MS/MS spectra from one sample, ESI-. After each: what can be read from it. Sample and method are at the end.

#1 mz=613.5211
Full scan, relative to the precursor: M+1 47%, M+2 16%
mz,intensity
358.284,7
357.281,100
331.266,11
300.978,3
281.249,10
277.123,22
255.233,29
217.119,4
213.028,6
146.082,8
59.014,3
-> Composition C40H69O4-; not identified further. Confidence 0.97. It comes off at 420 s. Collision energy 28.
Fragment ions: 255.233 = C16H31O2-; 281.249 = C18H33O2-; 331.266 = C22H35O2-; 357.281 = C24H37O2-

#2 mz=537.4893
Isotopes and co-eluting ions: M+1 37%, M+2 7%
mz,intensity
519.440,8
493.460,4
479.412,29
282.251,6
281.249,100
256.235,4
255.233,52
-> Composition C34H65O4-; not identified further. Likely class: Fatty Acyls. Confidence 0.93. It comes off at 420 s. Collision energy 28.
Fragment ions: 255.233 = C16H31O2-; 281.249 = C18H33O2-; 479.412 = C30H55O4-

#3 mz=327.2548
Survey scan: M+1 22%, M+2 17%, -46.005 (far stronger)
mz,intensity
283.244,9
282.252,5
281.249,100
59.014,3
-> Composition C19H35O4-; not identified further. Likely class: Fatty Acyls. Confidence 1.00. It comes off at 420 s. Collision energy 28.
Fragment ions: 281.249 = C18H33O2-

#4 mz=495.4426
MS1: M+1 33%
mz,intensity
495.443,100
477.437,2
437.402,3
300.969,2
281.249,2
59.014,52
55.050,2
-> C31H59O4-; most likely C31H60O4 as [M-H]-. No structure assigned. Confidence 0.94. It comes off at 421 s. Collision energy 28.
Fragment ions: 59.014 = C2H3O2-; 437.402 = C28H53O3-; 495.443 = C31H59O4- precursor
Possible structures for C31H60O4 [M-H]- (probability): 2-(hydroxymethyl)-1,4-dioxacyclodotriacontan-5-one, O=C1CCCCCCCCCCCCCCCCCCCCCCCCCCCOC(CO)CO1: 4%; hentriacontanedioic acid, O=C(O)CCCCCCCCCCCCCCCCCCCCCCCCCCCCCC(=O)O: 3%; other: 93%

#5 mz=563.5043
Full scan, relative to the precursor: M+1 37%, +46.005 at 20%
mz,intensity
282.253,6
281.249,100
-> Composition C36H67O4-; not identified further. Likely class: Fatty Acyls. Confidence 0.99. It comes off at 421 s. Collision energy 28.
Fragment ions: 281.249 = C18H33O2-

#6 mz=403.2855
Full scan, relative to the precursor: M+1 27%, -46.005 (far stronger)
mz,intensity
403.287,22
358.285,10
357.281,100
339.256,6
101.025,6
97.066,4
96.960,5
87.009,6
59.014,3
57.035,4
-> Composition C25H39O4-; not identified further. Confidence 0.99. It comes off at 421 s. Collision energy 28.
Fragment ions: 87.009 = C3H3O3-; 101.025 = C4H5O3-; 357.281 = C24H37O2-; 403.287 = C25H39O4- precursor

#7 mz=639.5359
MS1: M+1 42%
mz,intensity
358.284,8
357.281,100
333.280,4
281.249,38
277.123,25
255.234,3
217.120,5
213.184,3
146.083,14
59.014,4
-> Composition C42H71O4-; not identified further. Likely class: Fatty Acyls. Confidence 1.00. It comes off at 421 s. Collision energy 28.
Fragment ions: 281.249 = C18H33O2-; 357.281 = C24H37O2-

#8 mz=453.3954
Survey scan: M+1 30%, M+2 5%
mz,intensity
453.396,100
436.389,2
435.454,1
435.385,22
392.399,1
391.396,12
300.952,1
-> C28H53O4-; most likely C28H54O4 as [M-H]-. No structure assigned. Likely class: Fatty Acyls. Confidence 0.98. It comes off at 422 s. Collision energy 28.
Fragment ions: 391.396 = C27H51O-; 435.385 = C28H51O3-; 453.396 = C28H53O4- precursor

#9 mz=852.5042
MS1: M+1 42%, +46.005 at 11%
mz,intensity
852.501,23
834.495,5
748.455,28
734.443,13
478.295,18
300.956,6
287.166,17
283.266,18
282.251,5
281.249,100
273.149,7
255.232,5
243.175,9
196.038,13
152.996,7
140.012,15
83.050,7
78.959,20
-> Composition C45H75NO12P-; not identified further. Likely class: Glycerophospholipids. Confidence 0.91. It comes off at 423 s. Collision energy 28.
Fragment ions: 78.959 = O3P-; 83.050 = C5H7O-; 140.012 = C2H7NO4P-; 152.996 = C3H6O5P-; 196.038 = C5H11NO5P-; 243.175 = C17H23O-; 255.232 = C16H31O2-; 273.149 = C17H21O3-; 281.249 = C18H33O2-; 283.266 = C18H35O2-; 287.166 = C18H23O3-; 478.295 = C23H45NO7P-; 734.443 = C40H65NO9P-; 748.455 = C41H67NO9P-; 834.495 = C45H73NO11P-; 852.501 = C45H75NO12P- precursor

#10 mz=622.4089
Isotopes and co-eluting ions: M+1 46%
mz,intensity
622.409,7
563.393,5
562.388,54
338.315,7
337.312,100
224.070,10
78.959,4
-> [M+HCOO]- of LPC 22:1, C30H60NO7P (rule-based lipid annotation). It comes off at 423 s. Collision energy 28.
Fragment ions: 78.959 = O3P-; 224.070 = C7H15NO5P-; 337.312 = C22H41O2-; 562.388 = C29H57NO7P-; 622.409 = C31H61NO9P- precursor

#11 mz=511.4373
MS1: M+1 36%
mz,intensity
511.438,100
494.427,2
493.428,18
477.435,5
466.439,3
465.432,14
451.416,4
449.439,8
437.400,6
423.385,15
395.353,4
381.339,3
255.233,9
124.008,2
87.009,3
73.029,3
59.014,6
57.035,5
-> Composition C31H59O5-; not identified further. Confidence 0.99. It comes off at 423 s. Collision energy 28.
Fragment ions: 57.035 = C3H5O-; 59.014 = C2H3O2-; 73.029 = C3H5O2-; 87.009 = C3H3O3-; 255.233 = C16H31O2-; 381.339 = C24H45O3-; 395.353 = C25H47O3-; 423.385 = C27H51O3-; 437.400 = C28H53O3-; 449.439 = C30H57O2-; 451.416 = C29H55O3-; 465.432 = C30H57O3-; 493.428 = C31H57O4-; 511.438 = C31H59O5- precursor

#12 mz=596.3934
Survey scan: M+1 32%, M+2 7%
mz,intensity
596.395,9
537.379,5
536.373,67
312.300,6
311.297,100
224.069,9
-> Lipid: LPC 20:0 (C28H58NO7P, [M+HCOO]-). Branching and the place of the chain on the backbone are not determined. It comes off at 423 s. Collision energy 28.
Fragment ions: 224.069 = C7H15NO5P-; 311.297 = C20H39O2-; 536.373 = C27H55NO7P-; 596.395 = C29H59NO9P- precursor

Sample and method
Source: Mus musculus
Instrument: Thermo Q Exactive HF hybrid Orbitrap
Study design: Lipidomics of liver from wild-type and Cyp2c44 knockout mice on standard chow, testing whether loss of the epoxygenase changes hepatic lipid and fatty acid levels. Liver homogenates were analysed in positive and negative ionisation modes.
Medium: standard chow diet
Material: liver
Dataset: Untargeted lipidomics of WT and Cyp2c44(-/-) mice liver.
